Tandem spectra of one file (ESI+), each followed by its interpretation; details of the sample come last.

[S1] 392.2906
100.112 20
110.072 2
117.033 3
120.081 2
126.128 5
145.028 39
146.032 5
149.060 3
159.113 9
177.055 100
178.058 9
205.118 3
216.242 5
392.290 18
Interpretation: C22H38N3O3+; most likely C22H37N3O3 as [M+H]+. No structure assigned. RT 3.5 min.
Peaks: 392.290 precursor; 216.242 C12H30N3+ loss of C10H8O3; 177.055 C10H9O3+; 159.113 C7H15N2O2+; 145.028 C9H5O2+; 126.128 C8H16N+; 100.112 C6H14N+
Chance of each structure for C22H37N3O3 [M+H]+: COc1cc(C=CC(=O)N(CCCCN(C)C)CCCCN(C)C)ccc1O (in silico), p=21%; other, p=79%

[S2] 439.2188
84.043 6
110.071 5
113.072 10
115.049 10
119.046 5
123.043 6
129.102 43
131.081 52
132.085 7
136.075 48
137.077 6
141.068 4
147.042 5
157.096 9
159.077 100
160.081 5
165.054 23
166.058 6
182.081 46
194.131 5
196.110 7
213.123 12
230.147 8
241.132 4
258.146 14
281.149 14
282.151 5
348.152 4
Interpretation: C20H31N4O7+; most likely C20H30N4O7 as [M+H]+. No structure assigned. RT 3.5 min.
Peaks: 348.152 C17H22N3O5+ loss of C3H9NO2; 281.149 C14H21N2O4+ loss of C6H10N2O3; 241.132 C15H17N2O+ loss of C5H14N2O6; 213.123 C10H17N2O3+; 182.081 C9H12NO3+; 165.054 C9H9O3+; 159.077 C6H11N2O3+; 157.096 C7H13N2O2+; 131.081 C5H11N2O2+; 123.043 C7H7O2+; 119.046 C3H7N2O3+; 115.049 C4H7N2O2+; 110.071 C5H8N3+
Chance of each structure for C20H30N4O7 [M+H]+: CC(C)C(NC(=O)CNC(=O)C(N)C(C)O)C(=O)NC(Cc1ccc(O)cc1)C(=O)O (in silico), p=18%; other, p=82%

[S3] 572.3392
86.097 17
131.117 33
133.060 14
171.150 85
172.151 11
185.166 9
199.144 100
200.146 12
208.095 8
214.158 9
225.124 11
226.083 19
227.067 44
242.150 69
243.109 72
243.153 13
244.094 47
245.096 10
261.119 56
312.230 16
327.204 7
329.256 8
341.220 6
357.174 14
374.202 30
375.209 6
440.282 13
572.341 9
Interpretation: C25H46N7O8+; most likely C25H45N7O8 as [M+H]+. No structure assigned. RT 3.6 min.
Peaks: 572.341 precursor; 440.282 C16H38N7O7+ loss of C9H8O; 375.209 C17H31N2O7+ loss of C8H15N5O; 341.220 C16H29N4O4+; 327.204 C15H27N4O4+; 261.119 C9H17N4O5+; 242.150 C11H20N3O3+; 225.124 C11H17N2O3+; 214.158 C15H20N+; 199.144 C10H19N2O2+; 185.166 C10H21N2O+; 171.150 C9H19N2O+; 133.060 C4H9N2O3+; 131.117 C6H15N2O+; 86.097 C5H12N+

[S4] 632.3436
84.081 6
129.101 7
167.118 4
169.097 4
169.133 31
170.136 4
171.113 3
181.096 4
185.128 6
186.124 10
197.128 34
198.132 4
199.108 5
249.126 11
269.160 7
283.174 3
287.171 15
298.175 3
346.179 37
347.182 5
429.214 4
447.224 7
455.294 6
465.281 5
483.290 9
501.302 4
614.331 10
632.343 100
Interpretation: C27H50N7O8S+; most likely C27H49N7O8S as [M+H]+. No structure assigned. RT 3.6 min.
Peaks: 632.343 precursor; 614.331 C27H48N7O7S+ loss of H2O; 287.171 C12H23N4O4+; 199.108 C9H15N2O3+; 197.128 C10H17N2O2+; 186.124 C8H16N3O2+; 185.128 C9H17N2O2+; 171.113 C8H15N2O2+; 169.133 C9H17N2O+; 169.097 C8H13N2O2+; 167.118 C9H15N2O+; 84.081 C5H10N+

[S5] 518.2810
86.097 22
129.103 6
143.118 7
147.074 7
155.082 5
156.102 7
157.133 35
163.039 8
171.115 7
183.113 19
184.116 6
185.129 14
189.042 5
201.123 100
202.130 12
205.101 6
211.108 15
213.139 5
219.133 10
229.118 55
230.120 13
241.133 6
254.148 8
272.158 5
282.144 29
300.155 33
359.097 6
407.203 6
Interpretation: C22H40N5O9+; most likely C22H39N5O9 as [M+H]+. No structure assigned. RT 3.7 min.
Peaks: 407.203 C17H31N2O9+ loss of C5H9N3; 300.155 C13H22N3O5+; 282.144 C13H20N3O4+; 272.158 C7H22N5O6+; 254.148 C12H20N3O3+; 241.133 C15H17N2O+; 229.118 C10H17N2O4+; 219.133 C9H19N2O4+; 213.139 C14H17N2+; 211.108 C10H15N2O3+; 205.101 C16H13+; 202.130 C7H16N5O2+; 201.123 C9H17N2O3+; 185.129 C9H17N2O2+; 183.113 C9H15N2O2+; 163.039 C9H7O3+; 157.133 C8H17N2O+; 156.102 C8H14NO2+; 155.082 C7H11N2O2+; 143.118 C7H15N2O+; 86.097 C5H12N+

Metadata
Species: Solanum tuberosum
Instrument: maXis Impact
Preparation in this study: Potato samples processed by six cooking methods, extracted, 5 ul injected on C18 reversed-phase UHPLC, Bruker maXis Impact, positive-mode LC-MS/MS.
Material: potato tuber
Method: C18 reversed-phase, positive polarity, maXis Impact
Treatment: Baked
Strain: Atlantic
Flesh color: White
Study: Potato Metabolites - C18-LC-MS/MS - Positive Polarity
